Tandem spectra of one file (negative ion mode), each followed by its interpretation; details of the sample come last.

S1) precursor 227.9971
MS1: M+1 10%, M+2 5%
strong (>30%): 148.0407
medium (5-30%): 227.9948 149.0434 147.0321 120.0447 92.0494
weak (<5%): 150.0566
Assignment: Peaks explained: 148.0407 C8H6NO2-, 120.0447 C7H6NO-. Ion C8H6NO5S-, likely [M-H]- of C8H7NO5S; structure open. (p = 0.98). RT 1.2 min. Energy setting: 15.
Possible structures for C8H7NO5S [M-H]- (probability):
  22% (2-oxo-1,3-dihydroindol-5-yl) hydrogen sulfate, O=C1Cc2cc(OS(=O)(=O)O)ccc2N1
  7% (5-hydroxy-1H-indol-6-yl) hydrogen sulfate, O=S(=O)(O)Oc1cc2[nH]ccc2cc1O
  4% O=C1Cc2ccc(OS(=O)(=O)O)cc2N1 (in silico)
  67% other

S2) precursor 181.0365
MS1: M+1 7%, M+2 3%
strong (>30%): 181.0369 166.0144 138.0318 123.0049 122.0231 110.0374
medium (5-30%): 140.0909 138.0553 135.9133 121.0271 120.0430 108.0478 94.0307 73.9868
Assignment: Fragments: 138.0318 C5H4N3O2-, 110.0374 C4H4N3O-, 94.0307 C5H4NO-. The ion is C6H5N4O3-. Class: Imidazopyrimidines. (p = 1.00). RT 1.4 min. Energy setting: 15.

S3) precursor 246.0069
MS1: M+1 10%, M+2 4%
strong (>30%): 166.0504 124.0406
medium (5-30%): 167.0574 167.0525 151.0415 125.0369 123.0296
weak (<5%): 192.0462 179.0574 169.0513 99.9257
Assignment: Fragment formulas: 166.0504 C8H8NO3-, 151.0415 C8H7O3-, 124.0406 C6H6NO2-. Ion C8H8NO6S-, likely [M-H]- of C8H9NO6S; structure open. Class: Organic sulfuric acids and derivatives. (p = 0.94). RT 1.4 min. Energy setting: 15.

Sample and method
Mass spectrometer: Waters SYNAPT G2-S
